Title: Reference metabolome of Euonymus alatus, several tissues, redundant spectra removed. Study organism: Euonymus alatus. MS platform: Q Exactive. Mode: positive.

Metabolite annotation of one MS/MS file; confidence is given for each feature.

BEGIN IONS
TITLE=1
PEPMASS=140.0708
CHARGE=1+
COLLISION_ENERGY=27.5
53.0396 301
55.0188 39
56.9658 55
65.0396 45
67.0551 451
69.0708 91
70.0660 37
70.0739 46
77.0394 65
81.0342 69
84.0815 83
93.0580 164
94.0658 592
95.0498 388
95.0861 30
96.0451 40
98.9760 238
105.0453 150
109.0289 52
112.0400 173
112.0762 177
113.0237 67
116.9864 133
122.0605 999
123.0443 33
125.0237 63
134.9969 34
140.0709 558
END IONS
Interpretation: The ion is C7H10NO2+. (p = 1.00).
Peak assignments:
- m/z 140.0709 C7H10NO2+ precursor
- m/z 122.0605 C7H8NO+ (loss of H2O)
- m/z 112.0762 C6H10NO+ (loss of CO)
- m/z 112.0400 C5H6NO2+ (loss of C2H4)
- m/z 109.0289 C6H5O2+ (loss of CH5N)
- m/z 96.0451 C5H6NO+ (loss of C2H4O)
- m/z 95.0498 C6H7O+ (loss of CH3NO)
- m/z 94.0658 C6H8N+ (loss of CH2O2)
- m/z 93.0580 C6H7N+•
- m/z 84.0815 C5H10N+ (loss of C2O2)
- m/z 81.0342 C5H5O+ (loss of C2H5NO)
- m/z 77.0394 C6H5+ (loss of CH5NO2)
- m/z 69.0708 C5H9+ (loss of C2HNO2)
- m/z 67.0551 C5H7+ (loss of C2H3NO2)
- m/z 65.0396 C5H5+ (loss of C2H5NO2)
- m/z 53.0396 C4H5+ (loss of C3H5NO2)

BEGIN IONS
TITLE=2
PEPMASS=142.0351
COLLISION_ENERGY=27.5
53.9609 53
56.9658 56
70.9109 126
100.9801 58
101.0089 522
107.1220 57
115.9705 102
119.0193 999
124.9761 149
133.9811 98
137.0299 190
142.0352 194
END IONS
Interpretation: Unassigned.

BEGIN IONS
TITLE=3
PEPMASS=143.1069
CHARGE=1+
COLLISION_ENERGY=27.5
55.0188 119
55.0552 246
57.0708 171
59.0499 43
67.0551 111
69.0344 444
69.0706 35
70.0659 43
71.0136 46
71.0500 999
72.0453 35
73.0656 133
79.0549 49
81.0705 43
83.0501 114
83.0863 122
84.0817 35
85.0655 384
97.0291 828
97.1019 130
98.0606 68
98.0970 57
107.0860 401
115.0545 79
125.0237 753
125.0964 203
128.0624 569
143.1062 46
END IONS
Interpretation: The ion is C8H15O2+. (p = 0.99).
Peak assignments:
- m/z 143.1062 C8H15O2+ precursor
- m/z 125.0964 C8H13O+ (loss of H2O)
- m/z 107.0860 C8H11+ (loss of 2 H2O)
- m/z 97.1019 C7H13+ (loss of CH2O2)
- m/z 85.0655 C5H9O+ (loss of C3H6O)
- m/z 83.0863 C6H11+ (loss of C2H4O2)
- m/z 83.0501 C5H7O+ (loss of C3H8O)
- m/z 81.0705 C6H9+ (loss of C2H6O2)
- m/z 79.0549 C6H7+ (loss of C2H8O2)
- m/z 73.0656 C4H9O+ (loss of C4H6O)
- m/z 71.0500 C4H7O+ (loss of C4H8O)
- m/z 71.0136 C3H3O2+ (loss of C5H12)
- m/z 69.0344 C4H5O+ (loss of C4H10O)
- m/z 67.0551 C5H7+ (loss of C3H8O2)
- m/z 59.0499 C3H7O+ (loss of C5H8O)
- m/z 57.0708 C4H9+ (loss of C4H6O2)
- m/z 55.0552 C4H7+ (loss of C4H8O2)
- m/z 55.0188 C3H3O+ (loss of C5H12O)

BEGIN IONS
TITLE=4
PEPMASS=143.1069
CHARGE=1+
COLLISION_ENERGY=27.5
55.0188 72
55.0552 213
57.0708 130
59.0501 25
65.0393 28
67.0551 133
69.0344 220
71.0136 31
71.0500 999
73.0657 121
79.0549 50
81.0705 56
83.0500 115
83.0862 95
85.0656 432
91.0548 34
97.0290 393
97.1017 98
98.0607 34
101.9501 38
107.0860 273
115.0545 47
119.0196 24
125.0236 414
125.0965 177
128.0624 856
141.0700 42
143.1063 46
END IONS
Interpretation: The ion is C8H15O2+. (p = 1.00).
Peak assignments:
- m/z 143.1063 C8H15O2+ precursor
- m/z 125.0965 C8H13O+ (loss of H2O)
- m/z 107.0860 C8H11+ (loss of 2 H2O)
- m/z 97.1017 C7H13+ (loss of CH2O2)
- m/z 85.0656 C5H9O+ (loss of C3H6O)
- m/z 83.0862 C6H11+ (loss of C2H4O2)
- m/z 83.0500 C5H7O+ (loss of C3H8O)
- m/z 81.0705 C6H9+ (loss of C2H6O2)
- m/z 79.0549 C6H7+ (loss of C2H8O2)
- m/z 73.0657 C4H9O+ (loss of C4H6O)
- m/z 71.0500 C4H7O+ (loss of C4H8O)
- m/z 69.0344 C4H5O+ (loss of C4H10O)
- m/z 67.0551 C5H7+ (loss of C3H8O2)
- m/z 57.0708 C4H9+ (loss of C4H6O2)
- m/z 55.0552 C4H7+ (loss of C4H8O2)
- m/z 55.0188 C3H3O+ (loss of C5H12O)

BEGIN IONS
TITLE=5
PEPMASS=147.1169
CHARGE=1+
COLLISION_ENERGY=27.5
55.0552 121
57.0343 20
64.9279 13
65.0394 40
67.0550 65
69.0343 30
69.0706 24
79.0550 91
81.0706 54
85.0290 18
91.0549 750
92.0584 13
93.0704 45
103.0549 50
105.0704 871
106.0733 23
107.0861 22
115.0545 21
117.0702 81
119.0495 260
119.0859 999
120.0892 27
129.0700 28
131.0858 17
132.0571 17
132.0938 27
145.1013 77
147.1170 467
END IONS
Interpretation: The ion is C11H15+. (p = 1.00).
Peak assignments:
- m/z 147.1170 C11H15+ precursor
- m/z 119.0859 C9H11+ (loss of C2H4)
- m/z 117.0702 C9H9+ (loss of C2H6)
- m/z 105.0704 C8H9+ (loss of C3H6)
- m/z 103.0549 C8H7+ (loss of C3H8)
- m/z 93.0704 C7H9+ (loss of C4H6)
- m/z 91.0549 C7H7+ (loss of C4H8)
- m/z 81.0706 C6H9+ (loss of C5H6)
- m/z 79.0550 C6H7+ (loss of C5H8)
- m/z 67.0550 C5H7+ (loss of C6H8)
- m/z 65.0394 C5H5+ (loss of C6H10)
- m/z 55.0552 C4H7+ (loss of C7H8)

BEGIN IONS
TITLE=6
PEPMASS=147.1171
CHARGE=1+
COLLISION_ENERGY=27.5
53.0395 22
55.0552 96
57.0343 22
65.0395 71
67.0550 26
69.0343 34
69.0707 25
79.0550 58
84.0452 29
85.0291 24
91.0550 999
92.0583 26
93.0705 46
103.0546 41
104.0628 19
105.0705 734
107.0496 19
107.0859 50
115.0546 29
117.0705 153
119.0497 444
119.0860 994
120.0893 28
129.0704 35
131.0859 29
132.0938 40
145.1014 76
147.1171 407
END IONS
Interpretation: The ion is C11H15+. (p = 1.00).
Peak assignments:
- m/z 147.1171 C11H15+ precursor
- m/z 119.0860 C9H11+ (loss of C2H4)
- m/z 117.0705 C9H9+ (loss of C2H6)
- m/z 107.0859 C8H11+ (loss of C3H4)
- m/z 105.0705 C8H9+ (loss of C3H6)
- m/z 103.0546 C8H7+ (loss of C3H8)
- m/z 93.0705 C7H9+ (loss of C4H6)
- m/z 91.0550 C7H7+ (loss of C4H8)
- m/z 79.0550 C6H7+ (loss of C5H8)
- m/z 65.0395 C5H5+ (loss of C6H10)
- m/z 55.0552 C4H7+ (loss of C7H8)

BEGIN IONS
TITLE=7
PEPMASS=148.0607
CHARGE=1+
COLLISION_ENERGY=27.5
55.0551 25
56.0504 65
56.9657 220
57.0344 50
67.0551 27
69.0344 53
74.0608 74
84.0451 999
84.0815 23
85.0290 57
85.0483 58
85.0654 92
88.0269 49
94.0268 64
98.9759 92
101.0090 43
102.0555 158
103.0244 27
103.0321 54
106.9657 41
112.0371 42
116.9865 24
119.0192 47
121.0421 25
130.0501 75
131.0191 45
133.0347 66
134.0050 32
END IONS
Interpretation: Ion C5H10NO4+, likely [M+H]+ of C5H9NO4; structure open. (p = 0.90).
Candidates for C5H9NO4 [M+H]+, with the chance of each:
- 0.22 glutamic acid, NC(CCC(=O)O)C(=O)O
- 0.06 4-Hydroxyglutamate semialdehyde, NC(CC(O)C=O)C(=O)O
- 0.72 not listed
Peak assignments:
- m/z 130.0501 C5H8NO3+ (loss of H2O)
- m/z 102.0555 C4H8NO2+ (loss of CH2O2)
- m/z 85.0290 C4H5O2+ (loss of CH5NO2)
- m/z 84.0451 C4H6NO+ (loss of CH2O2 + H2O)
- m/z 74.0608 C3H8NO+ (loss of C2H2O3)
- m/z 69.0344 C4H5O+ (loss of CH5NO3)
- m/z 57.0344 C3H5O+ (loss of C2H5NO3)
- m/z 56.0504 C3H6N+ (loss of C2H4O4)

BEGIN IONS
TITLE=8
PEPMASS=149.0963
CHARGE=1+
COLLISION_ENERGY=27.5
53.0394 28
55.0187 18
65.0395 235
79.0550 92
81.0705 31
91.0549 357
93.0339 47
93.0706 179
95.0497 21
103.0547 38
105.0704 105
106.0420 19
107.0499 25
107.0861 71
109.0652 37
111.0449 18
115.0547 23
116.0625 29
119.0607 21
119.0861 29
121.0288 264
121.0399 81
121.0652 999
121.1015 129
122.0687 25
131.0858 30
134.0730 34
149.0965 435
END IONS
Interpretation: The ion is C10H13O+. (p = 1.00).
Peak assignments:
- m/z 149.0965 C10H13O+ precursor
- m/z 121.1015 C9H13+ (loss of CO)
- m/z 121.0652 C8H9O+ (loss of C2H4)
- m/z 107.0861 C8H11+ (loss of C2H2O)
- m/z 105.0704 C8H9+ (loss of C2H4O)
- m/z 93.0706 C7H9+ (loss of C3H4O)
- m/z 93.0339 C6H5O+ (loss of C4H8)
- m/z 91.0549 C7H7+ (loss of C3H6O)
- m/z 79.0550 C6H7+ (loss of C4H6O)
- m/z 65.0395 C5H5+ (loss of C5H8O)

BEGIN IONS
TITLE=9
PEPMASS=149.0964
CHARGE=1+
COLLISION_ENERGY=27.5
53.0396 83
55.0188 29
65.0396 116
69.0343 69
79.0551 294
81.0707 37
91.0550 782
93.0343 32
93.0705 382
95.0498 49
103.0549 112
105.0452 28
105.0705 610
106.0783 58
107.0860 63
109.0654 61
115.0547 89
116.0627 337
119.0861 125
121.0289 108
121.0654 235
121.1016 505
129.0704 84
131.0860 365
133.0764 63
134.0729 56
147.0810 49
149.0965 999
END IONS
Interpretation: The ion is C10H13O+. (p = 1.00).
Peak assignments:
- m/z 149.0965 C10H13O+ precursor
- m/z 131.0860 C10H11+ (loss of H2O)
- m/z 121.1016 C9H13+ (loss of CO)
- m/z 121.0654 C8H9O+ (loss of C2H4)
- m/z 119.0861 C9H11+ (loss of CH2O)
- m/z 116.0627 C9H8+•
- m/z 115.0547 C9H7+ (loss of CH6O)
- m/z 109.0654 C7H9O+ (loss of C3H4)
- m/z 107.0860 C8H11+ (loss of C2H2O)
- m/z 105.0705 C8H9+ (loss of C2H4O)
- m/z 103.0549 C8H7+ (loss of C2H6O)
- m/z 95.0498 C6H7O+ (loss of C4H6)
- m/z 93.0705 C7H9+ (loss of C3H4O)
- m/z 93.0343 C6H5O+ (loss of C4H8)
- m/z 91.0550 C7H7+ (loss of C3H6O)
- m/z 81.0707 C6H9+ (loss of C4H4O)
- m/z 79.0551 C6H7+ (loss of C4H6O)
- m/z 69.0343 C4H5O+ (loss of C6H8)
- m/z 65.0396 C5H5+ (loss of C5H8O)
- m/z 53.0396 C4H5+ (loss of C6H8O)

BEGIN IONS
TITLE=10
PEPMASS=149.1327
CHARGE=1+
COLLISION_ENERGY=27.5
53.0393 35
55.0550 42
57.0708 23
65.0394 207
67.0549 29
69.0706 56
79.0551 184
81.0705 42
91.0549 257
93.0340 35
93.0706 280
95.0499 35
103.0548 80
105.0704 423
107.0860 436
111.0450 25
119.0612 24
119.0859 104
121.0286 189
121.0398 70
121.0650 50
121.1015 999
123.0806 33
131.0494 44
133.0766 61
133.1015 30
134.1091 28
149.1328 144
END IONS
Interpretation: The ion is C11H17+. (p = 1.00).
Peak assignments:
- m/z 149.1328 C11H17+ precursor
- m/z 121.1015 C9H13+ (loss of C2H4)
- m/z 119.0859 C9H11+ (loss of C2H6)
- m/z 107.0860 C8H11+ (loss of C3H6)
- m/z 105.0704 C8H9+ (loss of C3H8)
- m/z 93.0706 C7H9+ (loss of C4H8)
- m/z 91.0549 C7H7+ (loss of C4H10)
- m/z 81.0705 C6H9+ (loss of C5H8)
- m/z 79.0551 C6H7+ (loss of C5H10)
- m/z 69.0706 C5H9+ (loss of C6H8)
- m/z 65.0394 C5H5+ (loss of C6H12)
- m/z 55.0550 C4H7+ (loss of C7H10)

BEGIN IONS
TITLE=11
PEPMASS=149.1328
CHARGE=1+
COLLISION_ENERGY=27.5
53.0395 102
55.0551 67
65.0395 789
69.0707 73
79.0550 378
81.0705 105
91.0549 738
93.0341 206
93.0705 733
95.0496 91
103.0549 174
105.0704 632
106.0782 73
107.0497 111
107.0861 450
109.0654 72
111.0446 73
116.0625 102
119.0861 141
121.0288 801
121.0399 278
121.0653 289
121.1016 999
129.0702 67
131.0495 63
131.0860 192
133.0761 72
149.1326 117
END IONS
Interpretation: The ion is C11H17+. (p = 1.00).
Peak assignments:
- m/z 149.1326 C11H17+ precursor
- m/z 121.1016 C9H13+ (loss of C2H4)
- m/z 119.0861 C9H11+ (loss of C2H6)
- m/z 107.0861 C8H11+ (loss of C3H6)
- m/z 105.0704 C8H9+ (loss of C3H8)
- m/z 93.0705 C7H9+ (loss of C4H8)
- m/z 91.0549 C7H7+ (loss of C4H10)
- m/z 81.0705 C6H9+ (loss of C5H8)
- m/z 79.0550 C6H7+ (loss of C5H10)
- m/z 69.0707 C5H9+ (loss of C6H8)
- m/z 65.0395 C5H5+ (loss of C6H12)
- m/z 55.0551 C4H7+ (loss of C7H10)
- m/z 53.0395 C4H5+ (loss of C7H12)

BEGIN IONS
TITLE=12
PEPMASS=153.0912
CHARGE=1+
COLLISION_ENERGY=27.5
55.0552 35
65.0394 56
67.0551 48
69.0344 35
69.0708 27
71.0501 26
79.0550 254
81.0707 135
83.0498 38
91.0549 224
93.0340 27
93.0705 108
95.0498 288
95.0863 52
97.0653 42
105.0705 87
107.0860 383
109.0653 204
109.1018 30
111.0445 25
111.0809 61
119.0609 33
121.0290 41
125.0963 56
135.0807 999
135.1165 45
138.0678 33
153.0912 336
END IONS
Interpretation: The ion is C9H13O2+. (p = 1.00).
Peak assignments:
- m/z 153.0912 C9H13O2+ precursor
- m/z 135.0807 C9H11O+ (loss of H2O)
- m/z 125.0963 C8H13O+ (loss of CO)
- m/z 111.0809 C7H11O+ (loss of C2H2O)
- m/z 109.0653 C7H9O+ (loss of C2H4O)
- m/z 107.0860 C8H11+ (loss of CH2O2)
- m/z 105.0705 C8H9+ (loss of CH4O2)
- m/z 97.0653 C6H9O+ (loss of C3H4O)
- m/z 95.0863 C7H11+ (loss of C2H2O2)
- m/z 95.0498 C6H7O+ (loss of C3H6O)
- m/z 93.0705 C7H9+ (loss of C2H4O2)
- m/z 91.0549 C7H7+ (loss of C2H6O2)
- m/z 81.0707 C6H9+ (loss of C3H4O2)
- m/z 79.0550 C6H7+ (loss of C3H6O2)
- m/z 67.0551 C5H7+ (loss of C4H6O2)
- m/z 65.0394 C5H5+ (loss of C4H8O2)

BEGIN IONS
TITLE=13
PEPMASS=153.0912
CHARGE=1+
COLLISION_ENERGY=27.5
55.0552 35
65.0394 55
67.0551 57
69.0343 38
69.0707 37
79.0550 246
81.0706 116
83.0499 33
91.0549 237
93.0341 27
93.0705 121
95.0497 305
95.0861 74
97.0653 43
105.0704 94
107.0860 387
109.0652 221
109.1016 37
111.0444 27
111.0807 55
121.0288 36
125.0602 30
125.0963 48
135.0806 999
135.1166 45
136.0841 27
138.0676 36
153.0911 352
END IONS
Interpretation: The ion is C9H13O2+. (p = 1.00).
Peak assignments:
- m/z 153.0911 C9H13O2+ precursor
- m/z 135.0806 C9H11O+ (loss of H2O)
- m/z 125.0963 C8H13O+ (loss of CO)
- m/z 111.0807 C7H11O+ (loss of C2H2O)
- m/z 109.0652 C7H9O+ (loss of C2H4O)
- m/z 107.0860 C8H11+ (loss of CH2O2)
- m/z 105.0704 C8H9+ (loss of CH4O2)
- m/z 97.0653 C6H9O+ (loss of C3H4O)
- m/z 95.0861 C7H11+ (loss of C2H2O2)
- m/z 95.0497 C6H7O+ (loss of C3H6O)
- m/z 93.0705 C7H9+ (loss of C2H4O2)
- m/z 91.0549 C7H7+ (loss of C2H6O2)
- m/z 81.0706 C6H9+ (loss of C3H4O2)
- m/z 79.0550 C6H7+ (loss of C3H6O2)
- m/z 67.0551 C5H7+ (loss of C4H6O2)
- m/z 65.0394 C5H5+ (loss of C4H8O2)

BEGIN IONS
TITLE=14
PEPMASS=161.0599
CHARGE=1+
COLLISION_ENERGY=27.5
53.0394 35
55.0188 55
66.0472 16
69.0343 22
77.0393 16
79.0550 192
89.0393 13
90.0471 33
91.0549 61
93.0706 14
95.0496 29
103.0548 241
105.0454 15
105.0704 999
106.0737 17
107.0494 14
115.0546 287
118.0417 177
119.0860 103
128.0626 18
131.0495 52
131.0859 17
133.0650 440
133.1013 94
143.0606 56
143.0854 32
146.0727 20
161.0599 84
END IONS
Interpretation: The ion is C10H9O2+. (p = 1.00).
Candidates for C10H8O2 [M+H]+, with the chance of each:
- 0.09 Viburtinal, Cc1cocc2c(C=O)ccc1-2
- 0.04 3-methyl-1-benzofuran-7-carbaldehyde, Cc1coc2c(C=O)cccc12
- 0.87 not listed
Peak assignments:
- m/z 161.0599 C10H9O2+ precursor
- m/z 133.0650 C9H9O+ (loss of CO)
- m/z 131.0495 C9H7O+ (loss of CH2O)
- m/z 118.0417 C8H6O+•
- m/z 115.0546 C9H7+ (loss of CH2O2)
- m/z 105.0704 C8H9+ (loss of C2O2)
- m/z 103.0548 C8H7+ (loss of C2H2O2)
- m/z 91.0549 C7H7+ (loss of C3H2O2)
- m/z 79.0550 C6H7+ (loss of C4H2O2)
- m/z 55.0188 C3H3O+

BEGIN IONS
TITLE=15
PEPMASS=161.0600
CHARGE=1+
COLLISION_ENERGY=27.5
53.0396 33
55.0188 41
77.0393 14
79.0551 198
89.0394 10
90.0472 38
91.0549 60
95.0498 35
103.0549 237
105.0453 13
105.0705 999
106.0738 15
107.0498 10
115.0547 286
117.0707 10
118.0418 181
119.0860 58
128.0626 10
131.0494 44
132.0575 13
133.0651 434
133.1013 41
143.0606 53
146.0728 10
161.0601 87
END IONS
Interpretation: The ion is C10H9O2+. (p = 1.00).
Candidates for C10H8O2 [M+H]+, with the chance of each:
- 0.09 Viburtinal, Cc1cocc2c(C=O)ccc1-2
- 0.04 3-methyl-1-benzofuran-7-carbaldehyde, Cc1coc2c(C=O)cccc12
- 0.87 not listed
Peak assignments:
- m/z 161.0601 C10H9O2+ precursor
- m/z 133.0651 C9H9O+ (loss of CO)
- m/z 131.0494 C9H7O+ (loss of CH2O)
- m/z 118.0418 C8H6O+•
- m/z 115.0547 C9H7+ (loss of CH2O2)
- m/z 105.0705 C8H9+ (loss of C2O2)
- m/z 103.0549 C8H7+ (loss of C2H2O2)
- m/z 91.0549 C7H7+ (loss of C3H2O2)
- m/z 79.0551 C6H7+ (loss of C4H2O2)
- m/z 55.0188 C3H3O+

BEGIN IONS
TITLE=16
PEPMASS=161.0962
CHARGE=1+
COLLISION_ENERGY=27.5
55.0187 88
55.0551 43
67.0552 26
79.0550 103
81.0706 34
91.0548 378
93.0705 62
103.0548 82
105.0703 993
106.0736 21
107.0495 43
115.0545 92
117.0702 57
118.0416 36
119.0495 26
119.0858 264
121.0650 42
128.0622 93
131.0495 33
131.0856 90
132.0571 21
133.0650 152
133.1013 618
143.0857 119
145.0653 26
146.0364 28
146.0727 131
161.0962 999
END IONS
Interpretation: The ion is C11H13O+. (p = 1.00).
Peak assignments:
- m/z 161.0962 C11H13O+ precursor
- m/z 146.0727 C10H10O+•
- m/z 143.0857 C11H11+ (loss of H2O)
- m/z 133.1013 C10H13+ (loss of CO)
- m/z 133.0650 C9H9O+ (loss of C2H4)
- m/z 131.0856 C10H11+ (loss of CH2O)
- m/z 121.0650 C8H9O+ (loss of C3H4)
- m/z 119.0858 C9H11+ (loss of C2H2O)
- m/z 117.0702 C9H9+ (loss of C2H4O)
- m/z 115.0545 C9H7+ (loss of C2H6O)
- m/z 107.0495 C7H7O+ (loss of C4H6)
- m/z 105.0703 C8H9+ (loss of C3H4O)
- m/z 103.0548 C8H7+ (loss of C3H6O)
- m/z 93.0705 C7H9+ (loss of C4H4O)
- m/z 91.0548 C7H7+ (loss of C4H6O)
- m/z 79.0550 C6H7+ (loss of C5H6O)
- m/z 55.0551 C4H7+
- m/z 55.0187 C3H3O+

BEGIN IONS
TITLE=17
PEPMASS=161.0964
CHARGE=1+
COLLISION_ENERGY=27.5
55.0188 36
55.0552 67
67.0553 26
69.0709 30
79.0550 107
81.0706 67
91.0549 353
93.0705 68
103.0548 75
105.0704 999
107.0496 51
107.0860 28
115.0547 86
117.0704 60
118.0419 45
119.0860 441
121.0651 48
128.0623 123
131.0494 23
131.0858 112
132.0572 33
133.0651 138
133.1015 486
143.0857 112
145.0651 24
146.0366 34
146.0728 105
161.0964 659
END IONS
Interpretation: The ion is C11H13O+. (p = 1.00).
Peak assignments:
- m/z 161.0964 C11H13O+ precursor
- m/z 146.0728 C10H10O+•
- m/z 143.0857 C11H11+ (loss of H2O)
- m/z 133.1015 C10H13+ (loss of CO)
- m/z 133.0651 C9H9O+ (loss of C2H4)
- m/z 131.0858 C10H11+ (loss of CH2O)
- m/z 128.0623 C10H8+•
- m/z 121.0651 C8H9O+ (loss of C3H4)
- m/z 119.0860 C9H11+ (loss of C2H2O)
- m/z 117.0704 C9H9+ (loss of C2H4O)
- m/z 115.0547 C9H7+ (loss of C2H6O)
- m/z 107.0496 C7H7O+ (loss of C4H6)
- m/z 105.0704 C8H9+ (loss of C3H4O)
- m/z 103.0548 C8H7+ (loss of C3H6O)
- m/z 93.0705 C7H9+ (loss of C4H4O)
- m/z 91.0549 C7H7+ (loss of C4H6O)
- m/z 81.0706 C6H9+ (loss of C5H4O)
- m/z 79.0550 C6H7+ (loss of C5H6O)
- m/z 55.0552 C4H7+

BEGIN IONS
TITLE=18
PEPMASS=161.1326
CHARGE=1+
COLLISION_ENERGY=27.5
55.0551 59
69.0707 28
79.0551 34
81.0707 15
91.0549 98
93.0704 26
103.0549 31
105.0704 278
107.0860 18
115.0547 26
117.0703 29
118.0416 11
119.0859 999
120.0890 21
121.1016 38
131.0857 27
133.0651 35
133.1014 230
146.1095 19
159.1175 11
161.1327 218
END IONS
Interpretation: The ion is C12H17+. (p = 1.00).
Peak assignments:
- m/z 161.1327 C12H17+ precursor
- m/z 133.1014 C10H13+ (loss of C2H4)
- m/z 119.0859 C9H11+ (loss of C3H6)
- m/z 105.0704 C8H9+ (loss of C4H8)
- m/z 91.0549 C7H7+ (loss of C5H10)
- m/z 55.0551 C4H7+

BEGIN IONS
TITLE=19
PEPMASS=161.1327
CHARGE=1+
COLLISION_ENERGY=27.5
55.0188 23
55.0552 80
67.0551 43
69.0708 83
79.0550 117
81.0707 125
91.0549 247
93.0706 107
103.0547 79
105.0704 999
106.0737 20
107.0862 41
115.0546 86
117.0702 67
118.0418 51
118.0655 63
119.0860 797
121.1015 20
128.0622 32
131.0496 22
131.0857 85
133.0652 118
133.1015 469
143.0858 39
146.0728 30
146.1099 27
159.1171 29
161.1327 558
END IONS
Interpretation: The ion is C12H17+. (p = 0.99).
Peak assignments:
- m/z 161.1327 C12H17+ precursor
- m/z 133.1015 C10H13+ (loss of C2H4)
- m/z 131.0857 C10H11+ (loss of C2H6)
- m/z 119.0860 C9H11+ (loss of C3H6)
- m/z 117.0702 C9H9+ (loss of C3H8)
- m/z 107.0862 C8H11+ (loss of C4H6)
- m/z 105.0704 C8H9+ (loss of C4H8)
- m/z 103.0547 C8H7+ (loss of C4H10)
- m/z 93.0706 C7H9+ (loss of C5H8)
- m/z 91.0549 C7H7+ (loss of C5H10)
- m/z 81.0707 C6H9+ (loss of C6H8)
- m/z 79.0550 C6H7+ (loss of C6H10)
- m/z 69.0708 C5H9+ (loss of C7H8)
- m/z 67.0551 C5H7+ (loss of C7H10)
- m/z 55.0552 C4H7+

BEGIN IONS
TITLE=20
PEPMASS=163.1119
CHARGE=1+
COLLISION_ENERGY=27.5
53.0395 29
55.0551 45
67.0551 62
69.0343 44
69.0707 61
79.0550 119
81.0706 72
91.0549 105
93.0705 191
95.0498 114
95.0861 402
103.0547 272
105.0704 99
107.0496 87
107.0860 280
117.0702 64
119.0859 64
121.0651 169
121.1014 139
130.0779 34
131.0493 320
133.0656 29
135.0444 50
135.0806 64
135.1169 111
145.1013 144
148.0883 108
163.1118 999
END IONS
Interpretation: The ion is C11H15O+. (p = 1.00).
Candidates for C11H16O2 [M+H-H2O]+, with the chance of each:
- 0.04 Dihydroactinidiolide, CC1(C)CCCC2(C)OC(=O)C=C12
- 0.04 3-hydroxy-3,7-dimethyl-2,3a,4,7a-tetrahydro-1H-inden-5-one, CC1=CC(=O)CC2C1CCC2(C)O
- 0.03 CCC(O)C=CC=CC=CC(C)=O (in silico)
- 0.89 not listed
Peak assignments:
- m/z 163.1118 C11H15O+ precursor
- m/z 148.0883 C10H12O+•
- m/z 145.1013 C11H13+ (loss of H2O)
- m/z 135.1169 C10H15+ (loss of CO)
- m/z 135.0806 C9H11O+ (loss of C2H4)
- m/z 133.0656 C9H9O+ (loss of C2H6)
- m/z 121.1014 C9H13+ (loss of C2H2O)
- m/z 121.0651 C8H9O+ (loss of C3H6)
- m/z 119.0859 C9H11+ (loss of C2H4O)
- m/z 117.0702 C9H9+ (loss of C2H6O)
- m/z 107.0860 C8H11+ (loss of C3H4O)
- m/z 107.0496 C7H7O+ (loss of C4H8)
- m/z 105.0704 C8H9+ (loss of C3H6O)
- m/z 103.0547 C8H7+ (loss of C3H8O)
- m/z 95.0861 C7H11+ (loss of C4H4O)
- m/z 95.0498 C6H7O+ (loss of C5H8)
- m/z 93.0705 C7H9+ (loss of C4H6O)
- m/z 91.0549 C7H7+ (loss of C4H8O)
- m/z 81.0706 C6H9+ (loss of C5H6O)
- m/z 79.0550 C6H7+ (loss of C5H8O)
- m/z 69.0707 C5H9+ (loss of C6H6O)
- m/z 69.0343 C4H5O+ (loss of C7H10)
- m/z 67.0551 C5H7+ (loss of C6H8O)
- m/z 55.0551 C4H7+
- m/z 53.0395 C4H5+

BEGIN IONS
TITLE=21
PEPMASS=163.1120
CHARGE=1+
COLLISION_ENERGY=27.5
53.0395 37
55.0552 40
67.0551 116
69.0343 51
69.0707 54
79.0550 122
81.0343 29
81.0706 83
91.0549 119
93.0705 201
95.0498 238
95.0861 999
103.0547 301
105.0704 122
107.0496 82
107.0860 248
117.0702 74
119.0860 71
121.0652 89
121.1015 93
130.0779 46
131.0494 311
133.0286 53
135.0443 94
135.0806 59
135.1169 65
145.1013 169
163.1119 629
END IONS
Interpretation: The ion is C11H15O+. (p = 1.00).
Peak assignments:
- m/z 163.1119 C11H15O+ precursor
- m/z 145.1013 C11H13+ (loss of H2O)
- m/z 135.1169 C10H15+ (loss of CO)
- m/z 135.0806 C9H11O+ (loss of C2H4)
- m/z 121.1015 C9H13+ (loss of C2H2O)
- m/z 121.0652 C8H9O+ (loss of C3H6)
- m/z 119.0860 C9H11+ (loss of C2H4O)
- m/z 117.0702 C9H9+ (loss of C2H6O)
- m/z 107.0860 C8H11+ (loss of C3H4O)
- m/z 107.0496 C7H7O+ (loss of C4H8)
- m/z 105.0704 C8H9+ (loss of C3H6O)
- m/z 103.0547 C8H7+ (loss of C3H8O)
- m/z 95.0861 C7H11+ (loss of C4H4O)
- m/z 95.0498 C6H7O+ (loss of C5H8)
- m/z 93.0705 C7H9+ (loss of C4H6O)
- m/z 91.0549 C7H7+ (loss of C4H8O)
- m/z 81.0706 C6H9+ (loss of C5H6O)
- m/z 79.0550 C6H7+ (loss of C5H8O)
- m/z 69.0707 C5H9+ (loss of C6H6O)
- m/z 69.0343 C4H5O+ (loss of C7H10)
- m/z 67.0551 C5H7+ (loss of C6H8O)
- m/z 55.0552 C4H7+

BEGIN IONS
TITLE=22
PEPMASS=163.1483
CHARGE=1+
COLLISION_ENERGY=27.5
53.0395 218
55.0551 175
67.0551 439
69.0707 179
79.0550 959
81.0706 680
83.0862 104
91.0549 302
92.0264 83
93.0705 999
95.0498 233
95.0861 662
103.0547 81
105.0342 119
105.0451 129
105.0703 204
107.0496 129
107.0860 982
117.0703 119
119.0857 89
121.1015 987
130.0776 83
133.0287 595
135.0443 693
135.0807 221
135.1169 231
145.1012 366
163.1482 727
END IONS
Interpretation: The ion is C12H19+. (p = 1.00).
Peak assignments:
- m/z 163.1482 C12H19+ precursor
- m/z 135.1169 C10H15+ (loss of C2H4)
- m/z 121.1015 C9H13+ (loss of C3H6)
- m/z 119.0857 C9H11+ (loss of C3H8)
- m/z 107.0860 C8H11+ (loss of C4H8)
- m/z 105.0703 C8H9+ (loss of C4H10)
- m/z 95.0861 C7H11+ (loss of C5H8)
- m/z 93.0705 C7H9+ (loss of C5H10)
- m/z 91.0549 C7H7+ (loss of C5H12)
- m/z 83.0862 C6H11+ (loss of C6H8)
- m/z 81.0706 C6H9+ (loss of C6H10)
- m/z 79.0550 C6H7+ (loss of C6H12)
- m/z 69.0707 C5H9+ (loss of C7H10)
- m/z 67.0551 C5H7+ (loss of C7H12)
- m/z 55.0551 C4H7+
- m/z 53.0395 C4H5+
